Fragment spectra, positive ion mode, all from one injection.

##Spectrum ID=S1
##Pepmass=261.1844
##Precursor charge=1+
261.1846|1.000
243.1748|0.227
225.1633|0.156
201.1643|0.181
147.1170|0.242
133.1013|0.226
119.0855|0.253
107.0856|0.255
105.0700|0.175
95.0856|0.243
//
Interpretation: Composition C17H25O2+; not identified further. Possibly formed in the source. (p = 1.00). It comes off at 5.8 min.
Fragment ions: 95.0856: C7H11+; 105.0700: C8H9+; 107.0856: C8H11+; 119.0855: C9H11+; 133.1013: C10H13+; 147.1170: C11H15+; 201.1643: C15H21+ loss of C2H4O2; 225.1633: C17H21+ loss of 2 H2O; 243.1748: C17H23O+ loss of H2O; 261.1846: C17H25O2+ (precursor)

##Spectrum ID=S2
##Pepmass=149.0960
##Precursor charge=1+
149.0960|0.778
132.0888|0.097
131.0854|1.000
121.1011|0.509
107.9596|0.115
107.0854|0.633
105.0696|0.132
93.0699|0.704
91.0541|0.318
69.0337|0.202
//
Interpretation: Composition C10H13O+; not identified further. (p = 1.00). It comes off at 6.1 min.
Fragment ions: 69.0337: C4H5O+ loss of C6H8; 91.0541: C7H7+ loss of C3H6O; 93.0699: C7H9+ loss of C3H4O; 105.0696: C8H9+ loss of C2H4O; 107.0854: C8H11+ loss of C2H2O; 121.1011: C9H13+ loss of CO; 131.0854: C10H11+ loss of H2O; 149.0960: C10H13O+ (precursor)

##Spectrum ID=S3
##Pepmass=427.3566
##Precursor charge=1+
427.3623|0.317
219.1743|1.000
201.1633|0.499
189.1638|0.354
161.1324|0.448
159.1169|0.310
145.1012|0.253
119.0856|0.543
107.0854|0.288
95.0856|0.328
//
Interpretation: Composition C29H47O2+; not identified further. Class: Prenol lipids. (p = 1.00). It comes off at 5.9 min.
Fragment ions: 95.0856: C7H11+; 107.0854: C8H11+; 119.0856: C9H11+; 145.1012: C11H13+; 159.1169: C12H15+; 161.1324: C12H17+; 189.1638: C14H21+; 201.1633: C15H21+; 219.1743: C15H23O+

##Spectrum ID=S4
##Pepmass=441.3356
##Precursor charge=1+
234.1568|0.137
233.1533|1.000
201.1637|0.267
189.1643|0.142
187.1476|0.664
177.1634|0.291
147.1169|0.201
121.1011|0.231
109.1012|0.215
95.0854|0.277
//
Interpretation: Composition C29H45O3+; not identified further. (p = 1.00). It comes off at 5.8 min.
Fragment ions: 95.0854: C7H11+; 109.1012: C8H13+; 121.1011: C9H13+; 147.1169: C11H15+; 177.1634: C13H21+; 187.1476: C14H19+; 189.1643: C14H21+; 201.1637: C15H21+; 233.1533: C15H21O2+

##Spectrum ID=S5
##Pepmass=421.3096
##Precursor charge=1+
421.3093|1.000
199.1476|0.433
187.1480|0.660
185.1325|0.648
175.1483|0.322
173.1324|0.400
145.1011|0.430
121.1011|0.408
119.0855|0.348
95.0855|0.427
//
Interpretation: Composition C29H41O2+; not identified further. (p = 0.99). It comes off at 6.1 min.
Fragment ions: 95.0855: C7H11+; 119.0855: C9H11+; 121.1011: C9H13+; 145.1011: C11H13+; 173.1324: C13H17+; 175.1483: C13H19+; 185.1325: C14H17+; 187.1480: C14H19+; 199.1476: C15H19+; 421.3093: C29H41O2+ (precursor)

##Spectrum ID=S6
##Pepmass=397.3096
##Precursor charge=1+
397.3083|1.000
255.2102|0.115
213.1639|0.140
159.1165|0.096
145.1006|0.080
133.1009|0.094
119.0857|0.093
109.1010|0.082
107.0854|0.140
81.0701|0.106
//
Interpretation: Composition C27H41O2+; not identified further. Class: Steroids and steroid derivatives. (p = 0.99). It comes off at 5.8 min.
Fragment ions: 81.0701: C6H9+; 107.0854: C8H11+; 109.1010: C8H13+; 119.0857: C9H11+; 133.1009: C10H13+; 145.1006: C11H13+; 159.1165: C12H15+; 213.1639: C16H21+; 255.2102: C19H27+; 397.3083: C27H41O2+ (precursor)

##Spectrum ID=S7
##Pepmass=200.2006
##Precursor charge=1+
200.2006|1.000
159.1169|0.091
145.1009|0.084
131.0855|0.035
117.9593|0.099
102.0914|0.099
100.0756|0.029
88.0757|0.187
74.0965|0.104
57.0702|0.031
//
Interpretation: Ion C12H26NO+, likely [M+H]+ of C12H25NO; structure open. (p = 0.96). It comes off at 6.0 min.
Possible structures for C12H25NO [M+H]+ (probability): N,N-diethyloctanamide, CCCCCCCC(=O)N(CC)CC, p=0.38; Dodecanamide, CCCCCCCCCCCC(N)=O, p=0.07; other, p=0.55
Fragment ions: 57.0702: C4H9+; 74.0965: C4H12N+; 88.0757: C4H10NO+; 100.0756: C5H10NO+; 102.0914: C5H12NO+ loss of C7H14; 200.2006: C12H26NO+ (precursor)

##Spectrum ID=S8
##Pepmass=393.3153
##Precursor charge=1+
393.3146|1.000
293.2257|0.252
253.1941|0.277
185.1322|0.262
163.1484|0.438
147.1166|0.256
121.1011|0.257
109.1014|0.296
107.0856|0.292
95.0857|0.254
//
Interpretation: Composition C28H41O+; not identified further. (p = 0.90). It comes off at 6.1 min.
Fragment ions: 95.0857: C7H11+; 107.0856: C8H11+; 109.1014: C8H13+; 121.1011: C9H13+; 147.1166: C11H15+; 163.1484: C12H19+; 185.1322: C14H17+; 253.1941: C19H25+; 293.2257: C22H29+; 393.3146: C28H41O+ (precursor)

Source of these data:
Organism or sample type: Rattus
MS platform: Q Exactive
Preparation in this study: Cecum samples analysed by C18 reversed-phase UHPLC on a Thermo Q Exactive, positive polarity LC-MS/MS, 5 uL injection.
Material: cecum
Method: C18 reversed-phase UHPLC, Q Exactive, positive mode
Project: SEED - Rat Cecum
Keywords: SEED, CMI, rat, cecum
Repository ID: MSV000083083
